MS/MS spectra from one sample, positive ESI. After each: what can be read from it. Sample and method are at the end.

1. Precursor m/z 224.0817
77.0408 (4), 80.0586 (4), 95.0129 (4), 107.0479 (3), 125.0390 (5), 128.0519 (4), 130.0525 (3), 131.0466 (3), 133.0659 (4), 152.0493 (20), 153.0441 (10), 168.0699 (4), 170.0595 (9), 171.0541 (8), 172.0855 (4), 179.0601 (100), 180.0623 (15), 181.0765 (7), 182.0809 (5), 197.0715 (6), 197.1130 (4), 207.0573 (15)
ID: C13H9N3O, [M+H]+: phenazine-1-carboxamide or an isomer (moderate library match). NC(=O)c1cccc2nc3ccccc3nc12. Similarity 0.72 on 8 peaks. RT = 4.4 min.
Peaks:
- 152.0493 = C11H6N+ loss of C2H4N2O
- 170.0595 = C11H8NO+ loss of C2H2N2
- 171.0541 = C10H7N2O+ loss of C3H3N
- 179.0601 = C12H7N2+ loss of CH3NO
- 197.0715 = C12H9N2O+ loss of HCN

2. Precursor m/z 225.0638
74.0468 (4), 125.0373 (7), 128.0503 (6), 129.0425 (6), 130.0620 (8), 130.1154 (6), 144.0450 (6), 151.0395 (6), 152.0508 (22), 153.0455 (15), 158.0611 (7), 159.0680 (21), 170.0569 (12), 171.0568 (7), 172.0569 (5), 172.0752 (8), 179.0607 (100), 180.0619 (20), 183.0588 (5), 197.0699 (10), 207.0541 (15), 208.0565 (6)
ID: Tentative: phenazine-1-carboxylic acid (C13H8N2O2, [M+H]+), O=C(O)c1cccc2nc3ccccc3nc12, or a close isomer. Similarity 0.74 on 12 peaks. RT = 4.7 min.
Peaks:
- 128.0503 = C9H6N+ loss of C4H3NO2
- 152.0508 = C11H6N+ loss of C2H3NO2
- 179.0607 = C12H7N2+ loss of CH2O2
- 197.0699 = C12H9N2O+ loss of CO
- 207.0541 = C13H7N2O+ loss of H2O

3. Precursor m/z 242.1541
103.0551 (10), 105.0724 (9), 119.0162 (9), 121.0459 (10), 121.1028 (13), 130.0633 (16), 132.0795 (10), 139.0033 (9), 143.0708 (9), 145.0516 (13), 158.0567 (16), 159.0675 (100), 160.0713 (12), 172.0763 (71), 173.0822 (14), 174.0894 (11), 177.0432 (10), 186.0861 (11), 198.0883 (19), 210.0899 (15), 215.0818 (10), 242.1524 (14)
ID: Ion formula C16H20NO+; adduct and structure open. RT = 5.0 min.
Peaks:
- 103.0551 = C8H7+
- 132.0795 = C9H10N+
- 172.0763 = C11H10NO+ loss of C5H10
- 242.1524 = C16H20NO+ (precursor)

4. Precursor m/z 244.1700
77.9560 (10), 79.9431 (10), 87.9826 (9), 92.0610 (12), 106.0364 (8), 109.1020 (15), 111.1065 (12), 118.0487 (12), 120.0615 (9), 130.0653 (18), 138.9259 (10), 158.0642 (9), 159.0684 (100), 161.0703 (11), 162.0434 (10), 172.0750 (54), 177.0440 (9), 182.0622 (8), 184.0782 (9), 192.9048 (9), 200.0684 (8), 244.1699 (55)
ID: C16H22NO+; most likely C16H21NO as [M+H]+. No structure assigned. RT = 5.7 min.
Peaks:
- 109.1020 = C8H13+
- 130.0653 = C9H8N+
- 172.0750 = C11H10NO+ loss of C5H12

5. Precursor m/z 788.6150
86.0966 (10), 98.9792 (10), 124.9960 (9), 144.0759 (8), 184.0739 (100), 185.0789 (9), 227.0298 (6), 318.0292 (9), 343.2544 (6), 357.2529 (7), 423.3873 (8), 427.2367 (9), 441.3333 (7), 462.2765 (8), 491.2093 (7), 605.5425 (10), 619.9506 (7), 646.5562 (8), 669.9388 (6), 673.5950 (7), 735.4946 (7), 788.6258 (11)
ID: Fragments are those of a phosphatidylcholine. Mass fits PC 36:1, C44H86NO8P, as [M+H]+. Only the total of carbons and double bonds is known. RT = 8.1 min.
Peaks:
- 86.0966 = C5H12N+
- 184.0739 = C5H15NO4P+
- 227.0298 = C6H12O7P+
- 357.2529 = C20H38O3P+
- 427.2367 = C26H36O3P+
- 441.3333 = C22H50O6P+
- 646.5562 = C37H77NO5P+
- 788.6258 = C44H87NO8P+ (precursor)

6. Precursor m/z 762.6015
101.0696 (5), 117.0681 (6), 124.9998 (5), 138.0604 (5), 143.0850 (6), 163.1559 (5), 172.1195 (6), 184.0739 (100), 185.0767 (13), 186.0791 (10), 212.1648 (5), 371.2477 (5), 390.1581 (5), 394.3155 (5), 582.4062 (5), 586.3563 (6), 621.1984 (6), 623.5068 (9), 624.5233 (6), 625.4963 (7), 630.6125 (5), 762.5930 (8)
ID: Lipid: PC 34:0 (C42H84NO8P, [M+H]+). Only the total of carbons and double bonds is known. RT = 8.8 min.
Peaks:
- 124.9998 = C2H6O4P+
- 143.0850 = C11H11+
- 184.0739 = C5H15NO4P+
- 212.1648 = C12H22NO2+
- 762.5930 = C42H85NO8P+ (precursor)

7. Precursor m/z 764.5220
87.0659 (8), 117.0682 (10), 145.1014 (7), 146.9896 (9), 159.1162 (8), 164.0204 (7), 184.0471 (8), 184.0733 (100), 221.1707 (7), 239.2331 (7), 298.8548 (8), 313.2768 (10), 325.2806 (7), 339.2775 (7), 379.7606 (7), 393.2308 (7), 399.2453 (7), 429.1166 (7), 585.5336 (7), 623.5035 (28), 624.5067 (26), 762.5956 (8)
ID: Ion formula C43H75NO8P+; adduct and structure open. RT = 9.0 min.
Peaks:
- 145.1014 = C11H13+
- 159.1162 = C12H15+
- 184.0733 = C5H15NO4P+
- 623.5035 = C41H67O4+
- 624.5067 = C37H71NO4P+

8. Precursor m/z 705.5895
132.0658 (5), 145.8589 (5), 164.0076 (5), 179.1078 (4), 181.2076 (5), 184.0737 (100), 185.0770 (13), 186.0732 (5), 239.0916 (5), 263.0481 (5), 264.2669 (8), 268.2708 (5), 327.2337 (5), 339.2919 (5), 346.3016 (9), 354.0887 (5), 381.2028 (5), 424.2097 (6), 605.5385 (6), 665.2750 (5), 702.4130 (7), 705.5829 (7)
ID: Level 3: SM 34:0;O2 | C39H81N2O6P | [M+H]+. Only the total of carbons and double bonds is known. RT = 9.1 min.
Peaks:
- 132.0658 = C5H10NO3+
- 179.1078 = C11H15O2+
- 184.0737 = C5H15NO4P+
- 264.2669 = C18H34N+
- 327.2337 = C22H31O2+
- 605.5385 = C34H74N2O4P+
- 705.5829 = C39H82N2O6P+ (precursor)

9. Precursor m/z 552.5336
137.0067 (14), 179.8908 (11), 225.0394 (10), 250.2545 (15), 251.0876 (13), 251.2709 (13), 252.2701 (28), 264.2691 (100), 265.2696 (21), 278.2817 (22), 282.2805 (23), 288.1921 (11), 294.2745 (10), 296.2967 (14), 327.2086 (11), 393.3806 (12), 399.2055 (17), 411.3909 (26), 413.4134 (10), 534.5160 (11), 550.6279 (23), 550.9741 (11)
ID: Lipid: Cer 18:1;O2/17:0 (C35H69NO3, [M+H]+). RT = 9.4 min.
Peaks:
- 250.2545 = C17H32N+
- 252.2701 = C17H34N+
- 264.2691 = C18H34N+
- 282.2805 = C18H36NO+
- 296.2967 = C19H38NO+

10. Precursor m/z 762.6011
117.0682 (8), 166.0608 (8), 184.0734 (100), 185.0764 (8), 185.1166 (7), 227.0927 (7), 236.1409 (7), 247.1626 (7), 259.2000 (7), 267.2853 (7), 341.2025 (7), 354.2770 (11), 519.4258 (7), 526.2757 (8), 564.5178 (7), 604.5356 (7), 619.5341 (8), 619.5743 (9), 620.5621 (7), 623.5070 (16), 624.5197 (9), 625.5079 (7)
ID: phosphatidylcholine; PC 34:0; C42H84NO8P; [M+H]+. RT = 9.5 min.
Peaks:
- 184.0734 = C5H15NO4P+
- 185.1166 = C10H17O3+
- 227.0927 = C11H15O5+
- 236.1409 = C10H23NO3P+
- 564.5178 = C39H66NO+
- 619.5341 = C39H71O5+
- 619.5743 = C37H80O4P+
- 620.5621 = C39H74NO4+

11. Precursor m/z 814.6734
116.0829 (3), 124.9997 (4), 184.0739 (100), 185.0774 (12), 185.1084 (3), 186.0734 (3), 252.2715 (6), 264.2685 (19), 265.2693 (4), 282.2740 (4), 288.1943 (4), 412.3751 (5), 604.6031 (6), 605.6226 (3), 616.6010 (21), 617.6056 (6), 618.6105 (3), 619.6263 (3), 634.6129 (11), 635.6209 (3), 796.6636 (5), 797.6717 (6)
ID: The ion is best explained as C47H93NO7P+. RT = 9.7 min.
Peaks:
- 124.9997 = C2H6O4P+
- 184.0739 = C5H15NO4P+
- 264.2685 = C18H34N+
- 288.1943 = C18H26NO2+
- 604.6031 = C40H78NO2+
- 616.6010 = C41H78NO2+
- 634.6129 = C41H80NO3+
- 796.6636 = C47H91NO6P+ loss of H2O

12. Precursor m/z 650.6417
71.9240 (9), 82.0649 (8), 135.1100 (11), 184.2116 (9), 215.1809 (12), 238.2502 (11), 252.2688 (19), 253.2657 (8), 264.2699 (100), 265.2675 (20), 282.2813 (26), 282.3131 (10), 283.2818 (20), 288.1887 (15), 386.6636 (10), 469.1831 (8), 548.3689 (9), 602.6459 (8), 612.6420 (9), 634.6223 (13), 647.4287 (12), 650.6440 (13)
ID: ceramide; Cer 18:1;O2/24:0; C42H83NO3; [M+H]+. RT = 10.1 min.
Peaks:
- 82.0649 = C5H8N+
- 215.1809 = C16H23+
- 252.2688 = C17H34N+
- 264.2699 = C18H34N+
- 282.2813 = C18H36NO+
- 650.6440 = C42H84NO3+ (precursor)

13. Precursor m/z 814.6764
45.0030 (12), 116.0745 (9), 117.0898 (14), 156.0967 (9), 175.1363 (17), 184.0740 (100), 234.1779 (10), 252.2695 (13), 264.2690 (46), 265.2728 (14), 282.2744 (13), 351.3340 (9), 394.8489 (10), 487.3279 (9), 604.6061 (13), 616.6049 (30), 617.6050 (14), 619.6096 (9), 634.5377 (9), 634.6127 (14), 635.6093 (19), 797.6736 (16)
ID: Unknown. RT = 10.3 min

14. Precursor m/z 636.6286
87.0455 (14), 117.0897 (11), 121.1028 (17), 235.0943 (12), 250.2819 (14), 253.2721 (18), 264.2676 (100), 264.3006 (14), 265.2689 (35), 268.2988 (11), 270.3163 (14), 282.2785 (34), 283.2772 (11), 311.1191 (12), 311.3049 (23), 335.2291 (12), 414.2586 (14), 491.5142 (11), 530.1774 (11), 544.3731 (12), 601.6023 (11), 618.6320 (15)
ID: Cer 18:1;O2/23:0, C41H81NO3, [M+H]+; ceramide by its class-specific fragments. RT = 10.7 min.
Peaks:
- 87.0455 = C4H7O2+
- 117.0897 = C6H13O2+
- 264.2676 = C18H34N+
- 268.2988 = C18H38N+
- 270.3163 = C18H40N+
- 282.2785 = C18H36NO+

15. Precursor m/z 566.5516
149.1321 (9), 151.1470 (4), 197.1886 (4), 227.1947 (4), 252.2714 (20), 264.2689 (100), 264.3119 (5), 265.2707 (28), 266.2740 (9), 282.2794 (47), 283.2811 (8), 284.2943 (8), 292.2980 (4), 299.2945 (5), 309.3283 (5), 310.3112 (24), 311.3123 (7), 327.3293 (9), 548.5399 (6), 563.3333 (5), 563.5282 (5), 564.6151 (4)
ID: Head-group and chain ions give ceramide: Cer 18:1;O2/18:0, C36H71NO3, [M+H]+. RT = 11.1 min.
Peaks:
- 149.1321 = C11H17+
- 264.2689 = C18H34N+
- 282.2794 = C18H36NO+
- 284.2943 = C18H38NO+
- 292.2980 = C20H38N+
- 299.2945 = C19H39O2+
- 310.3112 = C20H40NO+
- 548.5399 = C36H70NO2+ loss of H2O

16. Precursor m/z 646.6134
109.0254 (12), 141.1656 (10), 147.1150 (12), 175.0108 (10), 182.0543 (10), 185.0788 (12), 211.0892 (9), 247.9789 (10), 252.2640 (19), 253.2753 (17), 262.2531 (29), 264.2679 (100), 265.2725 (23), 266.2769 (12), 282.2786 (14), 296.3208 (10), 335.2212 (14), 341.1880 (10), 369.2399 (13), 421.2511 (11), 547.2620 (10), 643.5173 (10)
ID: Head-group and chain ions give ceramide: Cer 18:1;O2/24:2, C42H79NO3, [M+H]+. RT = 11.1 min.
Peaks:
- 262.2531 = C18H32N+
- 264.2679 = C18H34N+
- 282.2786 = C18H36NO+

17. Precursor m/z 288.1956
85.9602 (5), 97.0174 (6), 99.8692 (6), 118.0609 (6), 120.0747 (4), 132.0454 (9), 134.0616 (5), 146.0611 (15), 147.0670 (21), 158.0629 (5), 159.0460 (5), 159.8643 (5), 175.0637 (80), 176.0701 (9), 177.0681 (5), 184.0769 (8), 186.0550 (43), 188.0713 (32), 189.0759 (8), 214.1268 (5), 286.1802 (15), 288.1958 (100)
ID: Ion formula C18H26NO2+; adduct and structure open. RT = 12.5 min.
Peaks:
- 132.0454 = C8H6NO+
- 146.0611 = C9H8NO+
- 176.0701 = C10H10NO2+
- 188.0713 = C11H10NO2+
- 288.1958 = C18H26NO2+ (precursor)

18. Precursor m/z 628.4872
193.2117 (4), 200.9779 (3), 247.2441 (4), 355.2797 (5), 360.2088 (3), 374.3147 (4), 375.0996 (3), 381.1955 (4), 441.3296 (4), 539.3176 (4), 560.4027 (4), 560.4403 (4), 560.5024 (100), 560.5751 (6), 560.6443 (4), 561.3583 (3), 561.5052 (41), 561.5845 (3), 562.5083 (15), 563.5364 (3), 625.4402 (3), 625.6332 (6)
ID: Not annotated. RT = 12.6 min

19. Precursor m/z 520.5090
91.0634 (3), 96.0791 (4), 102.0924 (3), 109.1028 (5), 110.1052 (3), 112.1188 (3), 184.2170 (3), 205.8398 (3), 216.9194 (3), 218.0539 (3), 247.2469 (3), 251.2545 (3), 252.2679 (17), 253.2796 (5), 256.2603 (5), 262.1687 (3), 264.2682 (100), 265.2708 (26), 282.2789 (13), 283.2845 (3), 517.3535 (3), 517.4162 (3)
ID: Fragments are those of a ceramide. Mass fits Cer 18:1;O2/16:0, C34H67NO3, as [M+H-H2O]+. RT = 12.6 min.
Peaks:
- 252.2679 = C17H34N+
- 264.2682 = C18H34N+
- 282.2789 = C18H36NO+

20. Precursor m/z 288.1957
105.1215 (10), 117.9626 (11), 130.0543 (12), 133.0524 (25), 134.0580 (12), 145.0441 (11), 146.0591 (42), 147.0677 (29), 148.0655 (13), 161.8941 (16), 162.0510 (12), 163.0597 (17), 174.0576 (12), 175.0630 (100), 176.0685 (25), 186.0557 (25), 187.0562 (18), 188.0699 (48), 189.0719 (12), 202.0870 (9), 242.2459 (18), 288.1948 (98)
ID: Ion formula C18H26NO2+; adduct and structure open. RT = 13.1 min.
Peaks:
- 146.0591 = C9H8NO+
- 188.0699 = C11H10NO2+
- 202.0870 = C12H12NO2+ loss of C6H14
- 288.1948 = C18H26NO2+ (precursor)

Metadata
Species named by the depositors: Homo sapiens
MS platform: maXis
Preparation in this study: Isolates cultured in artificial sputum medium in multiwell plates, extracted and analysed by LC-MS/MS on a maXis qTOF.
Medium: artificial sputum medium
Material: culture
Data set: CF Strains ASM Media
